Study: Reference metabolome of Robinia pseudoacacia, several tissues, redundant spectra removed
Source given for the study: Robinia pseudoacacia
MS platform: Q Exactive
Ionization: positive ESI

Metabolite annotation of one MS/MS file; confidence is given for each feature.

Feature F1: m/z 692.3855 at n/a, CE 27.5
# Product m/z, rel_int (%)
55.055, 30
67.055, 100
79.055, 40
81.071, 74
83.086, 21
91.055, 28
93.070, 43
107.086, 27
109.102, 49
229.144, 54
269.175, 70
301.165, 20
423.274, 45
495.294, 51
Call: C33H58NO14+; most likely C33H54O14 as [M+NH4]+. No structure assigned.
Assigned peaks: 55.055 = C4H7+; 67.055 = C5H7+; 79.055 = C6H7+; 81.071 = C6H9+; 83.086 = C6H11+; 91.055 = C7H7+; 93.070 = C7H9+; 107.086 = C8H11+; 109.102 = C8H13+; 229.144 = C12H21O4+; 269.175 = C15H25O4+; 301.165 = C15H25O6+; 423.274 = C24H39O6+

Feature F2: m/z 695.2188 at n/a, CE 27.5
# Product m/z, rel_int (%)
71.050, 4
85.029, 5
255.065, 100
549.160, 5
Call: Ion formula probably C32H39O17+.
Assigned peaks: 71.050 = C4H7O+; 85.029 = C4H5O2+; 255.065 = C15H11O4+; 549.160 = C26H29O13+

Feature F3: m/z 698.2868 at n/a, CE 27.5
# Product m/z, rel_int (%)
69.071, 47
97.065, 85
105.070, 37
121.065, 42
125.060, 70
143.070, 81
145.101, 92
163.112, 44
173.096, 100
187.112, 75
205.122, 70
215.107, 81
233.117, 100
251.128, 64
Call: Formula only (level 4): ion C29H48NO18+; adduct uncertain.
Assigned peaks: 69.071 = C5H9+; 97.065 = C6H9O+; 105.070 = C8H9+; 121.065 = C8H9O+; 125.060 = C7H9O2+; 143.070 = C7H11O3+; 145.101 = C11H13+; 163.112 = C11H15O+; 173.096 = C12H13O+; 187.112 = C13H15O+; 205.122 = C13H17O2+; 215.107 = C14H15O2+; 233.117 = C14H17O3+; 251.128 = C14H19O4+

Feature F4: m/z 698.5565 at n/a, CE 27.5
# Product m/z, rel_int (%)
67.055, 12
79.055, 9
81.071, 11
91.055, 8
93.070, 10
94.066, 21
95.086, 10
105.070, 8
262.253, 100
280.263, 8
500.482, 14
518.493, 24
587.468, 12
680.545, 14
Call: C40H76NO8+; most likely C40H75NO8 as [M+H]+. No structure assigned. Likely class: Sphingolipids.
Assigned peaks: 67.055 = C5H7+; 79.055 = C6H7+; 81.071 = C6H9+; 91.055 = C7H7+; 93.070 = C7H9+; 94.066 = C6H8N+; 95.086 = C7H11+; 105.070 = C8H9+; 262.253 = C18H32N+; 280.263 = C18H34NO+; 500.482 = C34H62NO+; 518.493 = C34H64NO2+; 587.468 = C37H63O5+; 680.545 = C40H74NO7+ (loss of H2O)

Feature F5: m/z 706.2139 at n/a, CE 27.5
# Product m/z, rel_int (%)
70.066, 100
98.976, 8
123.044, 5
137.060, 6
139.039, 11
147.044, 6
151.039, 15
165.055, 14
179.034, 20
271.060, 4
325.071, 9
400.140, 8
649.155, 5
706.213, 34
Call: No annotation.

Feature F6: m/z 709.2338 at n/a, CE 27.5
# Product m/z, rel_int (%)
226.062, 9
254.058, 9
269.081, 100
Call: Composition C33H41O17+; not identified further.
Assigned peaks: 269.081 = C16H13O4+

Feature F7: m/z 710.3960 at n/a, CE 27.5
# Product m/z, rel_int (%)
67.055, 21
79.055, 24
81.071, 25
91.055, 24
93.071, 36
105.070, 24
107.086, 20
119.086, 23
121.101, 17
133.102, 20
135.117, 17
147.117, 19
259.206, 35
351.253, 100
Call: C33H60NO15+; most likely C33H56O15 as [M+NH4]+. No structure assigned.
Assigned peaks: 67.055 = C5H7+; 79.055 = C6H7+; 81.071 = C6H9+; 91.055 = C7H7+; 93.071 = C7H9+; 105.070 = C8H9+; 107.086 = C8H11+; 119.086 = C9H11+; 121.101 = C9H13+; 133.102 = C10H13+; 135.117 = C10H15+; 147.117 = C11H15+; 259.206 = C18H27O+; 351.253 = C21H35O4+

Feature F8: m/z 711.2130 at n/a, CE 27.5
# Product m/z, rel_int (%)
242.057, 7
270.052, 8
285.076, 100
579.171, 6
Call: C32H39O18+; most likely C32H38O18 as [M+H]+. No structure assigned.
Chance of each structure for C32H38O18 [M+H]+: 21% COc1ccc(-c2cc(=O)c3c(O)cc(OC4OC(COC5OCC(O)C(O)C5O)C(O)C(O)C4OC4OCC(O)C(O)C4O)cc3o2)cc1 (in silico); 3% COc1ccc(-c2cc(=O)c3c(O)cc(OC4OC(COC5OCC(O)C(O)C5O)C(OC5OCC(O)C(O)C5O)C(O)C4O)cc3o2)cc1 (in silico); 76% something else
Assigned peaks: 285.076 = C16H13O5+; 579.171 = C27H31O14+

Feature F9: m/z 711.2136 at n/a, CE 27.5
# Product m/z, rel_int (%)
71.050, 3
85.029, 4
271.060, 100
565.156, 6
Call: C32H39O18+; most likely C32H38O18 as [M+H]+. No structure assigned. Likely class: Flavonoids.
Chance of each structure for C32H38O18 [M+H]+: 13% CC1OC(OC2C(Oc3cc(O)c4c(=O)cc(-c5ccc(O)cc5)oc4c3)OC(COC3OCC(O)C(O)C3O)C(O)C2O)C(O)C(O)C1O (in silico); 10% CC1OC(OCC2OC(Oc3cc(O)c4c(=O)cc(-c5ccc(O)cc5)oc4c3)C(OC3OCC(O)C(O)C3O)C(O)C2O)C(O)C(O)C1O (in silico); 77% something else
Assigned peaks: 85.029 = C4H5O2+; 271.060 = C15H11O5+; 565.156 = C26H29O14+

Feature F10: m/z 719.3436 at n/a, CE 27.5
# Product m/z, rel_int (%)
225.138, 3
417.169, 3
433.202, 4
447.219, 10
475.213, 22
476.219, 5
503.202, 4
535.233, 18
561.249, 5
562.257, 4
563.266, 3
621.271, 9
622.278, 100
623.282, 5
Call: Unassigned.

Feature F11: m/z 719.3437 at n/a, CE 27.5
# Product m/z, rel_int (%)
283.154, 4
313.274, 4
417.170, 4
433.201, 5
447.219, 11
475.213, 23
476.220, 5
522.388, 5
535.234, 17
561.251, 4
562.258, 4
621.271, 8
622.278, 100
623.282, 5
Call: No confident match or formula.

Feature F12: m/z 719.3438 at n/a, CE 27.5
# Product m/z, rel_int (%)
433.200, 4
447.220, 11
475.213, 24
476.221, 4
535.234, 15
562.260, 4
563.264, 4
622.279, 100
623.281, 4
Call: Unassigned.

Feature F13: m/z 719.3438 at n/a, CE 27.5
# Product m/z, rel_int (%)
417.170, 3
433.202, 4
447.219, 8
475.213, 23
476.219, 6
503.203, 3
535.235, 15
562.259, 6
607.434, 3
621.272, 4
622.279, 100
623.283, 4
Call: Not annotated.

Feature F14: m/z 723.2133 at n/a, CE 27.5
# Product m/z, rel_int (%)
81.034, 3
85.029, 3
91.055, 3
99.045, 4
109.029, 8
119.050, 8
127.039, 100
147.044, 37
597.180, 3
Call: Composition C33H39O18+; not identified further.
Assigned peaks: 109.029 = C6H5O2+; 119.050 = C8H7O+; 127.039 = C6H7O3+; 147.044 = C9H7O2+

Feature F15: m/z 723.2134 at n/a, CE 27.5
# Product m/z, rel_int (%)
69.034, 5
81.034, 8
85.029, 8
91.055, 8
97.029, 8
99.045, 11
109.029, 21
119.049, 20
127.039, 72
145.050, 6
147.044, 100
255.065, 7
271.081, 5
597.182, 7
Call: Composition C33H39O18+; not identified further.
Assigned peaks: 69.034 = C4H5O+; 81.034 = C5H5O+; 85.029 = C4H5O2+; 91.055 = C7H7+; 97.029 = C5H5O2+; 99.045 = C5H7O2+; 109.029 = C6H5O2+; 119.049 = C8H7O+; 127.039 = C6H7O3+; 145.050 = C6H9O4+; 147.044 = C9H7O2+; 255.065 = C15H11O4+; 271.081 = C12H15O7+; 597.182 = C27H33O15+

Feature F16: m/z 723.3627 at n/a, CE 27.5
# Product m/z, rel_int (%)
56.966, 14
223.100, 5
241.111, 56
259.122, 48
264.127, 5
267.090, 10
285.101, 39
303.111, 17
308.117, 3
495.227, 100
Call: Unknown.

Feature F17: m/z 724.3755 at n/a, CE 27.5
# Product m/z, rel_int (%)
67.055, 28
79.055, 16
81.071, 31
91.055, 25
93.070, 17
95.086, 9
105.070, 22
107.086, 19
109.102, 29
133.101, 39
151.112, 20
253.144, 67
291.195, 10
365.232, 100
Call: C33H58NO16+; most likely C33H54O16 as [M+NH4]+. No structure assigned.
Assigned peaks: 67.055 = C5H7+; 79.055 = C6H7+; 81.071 = C6H9+; 91.055 = C7H7+; 93.070 = C7H9+; 95.086 = C7H11+; 105.070 = C8H9+; 107.086 = C8H11+; 109.102 = C8H13+; 133.101 = C10H13+; 151.112 = C10H15O+; 253.144 = C14H21O4+; 291.195 = C18H27O3+; 365.232 = C21H33O5+

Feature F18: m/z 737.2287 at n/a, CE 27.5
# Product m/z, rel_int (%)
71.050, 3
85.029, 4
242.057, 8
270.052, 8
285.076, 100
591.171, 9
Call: C34H41O18+; most likely C34H40O18 as [M+H]+. No structure assigned. Likely class: Flavonoids.
Assigned peaks: 85.029 = C4H5O2+; 285.076 = C16H13O5+; 591.171 = C28H31O14+

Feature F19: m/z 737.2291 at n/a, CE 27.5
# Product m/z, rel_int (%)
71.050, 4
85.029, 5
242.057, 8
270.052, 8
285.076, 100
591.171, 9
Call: C34H41O18+; most likely C34H40O18 as [M+H]+. No structure assigned.
Assigned peaks: 85.029 = C4H5O2+; 285.076 = C16H13O5+; 591.171 = C28H31O14+

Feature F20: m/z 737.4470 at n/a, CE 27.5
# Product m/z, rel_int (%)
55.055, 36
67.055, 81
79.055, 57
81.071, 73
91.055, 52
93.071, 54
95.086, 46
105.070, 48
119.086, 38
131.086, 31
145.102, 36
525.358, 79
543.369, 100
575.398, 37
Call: Composition C40H65O12+; not identified further.
Assigned peaks: 55.055 = C4H7+; 67.055 = C5H7+; 79.055 = C6H7+; 81.071 = C6H9+; 91.055 = C7H7+; 93.071 = C7H9+; 95.086 = C7H11+; 105.070 = C8H9+; 119.086 = C9H11+; 131.086 = C10H11+; 145.102 = C11H13+; 525.358 = C33H49O5+; 543.369 = C33H51O6+
